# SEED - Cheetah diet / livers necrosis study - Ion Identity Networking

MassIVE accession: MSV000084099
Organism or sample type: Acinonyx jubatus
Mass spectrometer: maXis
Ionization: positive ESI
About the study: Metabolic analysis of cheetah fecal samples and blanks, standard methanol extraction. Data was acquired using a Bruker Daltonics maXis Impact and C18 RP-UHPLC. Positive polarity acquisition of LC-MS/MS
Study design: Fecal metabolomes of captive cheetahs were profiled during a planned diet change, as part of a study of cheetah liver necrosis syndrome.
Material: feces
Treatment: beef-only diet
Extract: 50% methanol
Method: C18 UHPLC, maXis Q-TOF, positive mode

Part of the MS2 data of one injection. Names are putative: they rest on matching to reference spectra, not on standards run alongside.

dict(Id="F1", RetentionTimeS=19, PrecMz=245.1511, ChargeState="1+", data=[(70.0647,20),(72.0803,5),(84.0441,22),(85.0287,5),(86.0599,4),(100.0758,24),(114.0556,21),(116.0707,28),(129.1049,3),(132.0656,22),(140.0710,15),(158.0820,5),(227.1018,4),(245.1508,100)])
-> The ion is C11H21N2O4+.
Peak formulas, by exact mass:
  70.0647 = C4H8N+
  72.0803 = C4H10N+
  84.0441 = C4H6NO+
  85.0287 = C4H5O2+
  86.0599 = C4H8NO+
  100.0758 = C5H10NO+
  114.0556 = C5H8NO2+
  116.0707 = C5H10NO2+
  132.0656 = C5H10NO3+
  140.0710 = C7H10NO2+
  158.0820 = C7H12NO3+ (C4H9NO lost)
  245.1508 = C11H21N2O4+ (precursor)

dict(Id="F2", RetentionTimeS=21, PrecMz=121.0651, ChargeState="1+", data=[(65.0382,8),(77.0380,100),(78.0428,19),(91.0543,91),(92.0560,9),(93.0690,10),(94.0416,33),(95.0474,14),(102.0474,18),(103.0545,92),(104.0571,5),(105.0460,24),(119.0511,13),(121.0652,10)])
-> The ion is C8H9O+.
Peak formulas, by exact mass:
  65.0382 = C5H5+ (C3H4O lost)
  77.0380 = C6H5+ (C2H4O lost)
  91.0543 = C7H7+ (CH2O lost)
  93.0690 = C7H9+ (CO lost)
  103.0545 = C8H7+ (H2O lost)
  121.0652 = C8H9O+ (precursor)

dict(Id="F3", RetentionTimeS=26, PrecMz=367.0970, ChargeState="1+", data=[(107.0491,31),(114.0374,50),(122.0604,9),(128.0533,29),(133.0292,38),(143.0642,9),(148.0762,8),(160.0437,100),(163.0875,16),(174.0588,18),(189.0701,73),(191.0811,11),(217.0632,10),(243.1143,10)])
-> Likely formula C16H18N2O6S ([M+H]+, ion C16H19N2O6S+).
Peak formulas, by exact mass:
  107.0491 = C7H7O+
  114.0374 = C5H8NS+
  122.0604 = C7H8NO+
  128.0533 = C6H10NS+
  133.0292 = C8H5O2+
  143.0642 = C6H11N2S+
  148.0762 = C9H10NO+
  160.0437 = C6H10NO2S+
  163.0875 = C9H11N2O+
  174.0588 = C7H12NO2S+
  191.0811 = C10H11N2O2+
  243.1143 = C14H15N2O2+

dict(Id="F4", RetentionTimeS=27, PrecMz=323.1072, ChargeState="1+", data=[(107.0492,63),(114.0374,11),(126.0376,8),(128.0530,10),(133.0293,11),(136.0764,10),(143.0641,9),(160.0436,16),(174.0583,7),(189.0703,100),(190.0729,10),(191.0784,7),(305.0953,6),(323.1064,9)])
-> The ion is C15H19N2O4S+.
Peak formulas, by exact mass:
  107.0492 = C7H7O+
  114.0374 = C5H8NS+
  126.0376 = C6H8NS+
  128.0530 = C6H10NS+
  133.0293 = C8H5O2+
  136.0764 = C8H10NO+
  143.0641 = C6H11N2S+
  160.0436 = C6H10NO2S+
  174.0583 = C7H12NO2S+
  189.0703 = C7H13N2O2S+
  305.0953 = C15H17N2O3S+ (H2O lost)
  323.1064 = C15H19N2O4S+ (precursor)

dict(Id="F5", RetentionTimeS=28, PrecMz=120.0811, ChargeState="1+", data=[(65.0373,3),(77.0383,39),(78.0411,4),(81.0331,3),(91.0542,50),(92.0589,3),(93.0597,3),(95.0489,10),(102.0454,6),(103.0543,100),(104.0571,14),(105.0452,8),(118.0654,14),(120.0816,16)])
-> The ion is C8H10N+.
Peak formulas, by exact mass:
  77.0383 = C6H5+ (C2H5N lost)
  91.0542 = C7H7+ (CH3N lost)
  103.0543 = C8H7+ (NH3 lost)
  120.0816 = C8H10N+ (precursor)

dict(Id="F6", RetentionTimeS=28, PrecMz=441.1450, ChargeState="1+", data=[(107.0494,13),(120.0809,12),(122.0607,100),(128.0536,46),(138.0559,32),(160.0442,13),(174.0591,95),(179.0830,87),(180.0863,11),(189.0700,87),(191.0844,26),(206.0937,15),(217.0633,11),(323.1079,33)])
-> Likely formula C18H24N4O7S ([M+H]+, ion C18H25N4O7S+). Class: Carboxylic acids and derivatives.
Peak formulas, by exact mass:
  107.0494 = C7H7O+
  120.0809 = C8H10N+
  122.0607 = C7H8NO+
  128.0536 = C6H10NS+
  138.0559 = C7H8NO2+
  160.0442 = C6H10NO2S+
  174.0591 = C7H12NO2S+
  179.0830 = C9H11N2O2+
  206.0937 = C10H12N3O2+
  323.1079 = C15H19N2O4S+

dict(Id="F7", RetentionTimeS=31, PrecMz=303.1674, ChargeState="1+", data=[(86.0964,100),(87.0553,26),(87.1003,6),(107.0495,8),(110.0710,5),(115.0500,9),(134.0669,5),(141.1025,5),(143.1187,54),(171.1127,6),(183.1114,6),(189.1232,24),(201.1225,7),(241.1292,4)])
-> Likely formula C12H22N4O5 ([M+H]+, ion C12H23N4O5+).
Peak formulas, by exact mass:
  86.0964 = C5H12N+
  87.0553 = C3H7N2O+
  107.0495 = C7H7O+
  110.0710 = C5H8N3+
  115.0500 = C4H7N2O2+
  141.1025 = C7H13N2O+
  143.1187 = C7H15N2O+
  171.1127 = C8H15N2O2+
  183.1114 = C4H15N4O4+
  189.1232 = C8H17N2O3+
  201.1225 = C9H17N2O3+
  241.1292 = C10H17N4O3+ (C2H6O2 lost)

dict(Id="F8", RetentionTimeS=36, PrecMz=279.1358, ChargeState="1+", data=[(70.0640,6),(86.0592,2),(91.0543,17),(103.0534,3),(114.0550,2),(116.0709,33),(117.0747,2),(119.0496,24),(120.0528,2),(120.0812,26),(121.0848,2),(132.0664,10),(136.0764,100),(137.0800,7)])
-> C14H18N2O4, [M+H]+: tyrosyl-proline or an isomer (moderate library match). NC(Cc1ccc(O)cc1)C(=O)N1CCCC1C(=O)O. Class: Organic acids and derivatives > Carboxylic acids and derivatives.
Peak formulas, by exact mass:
  70.0640 = C4H8N+
  91.0543 = C7H7+
  114.0550 = C5H8NO2+
  116.0709 = C5H10NO2+
  119.0496 = C8H7O+
  120.0812 = C8H10N+
  132.0664 = C5H10NO3+
  136.0764 = C8H10NO+
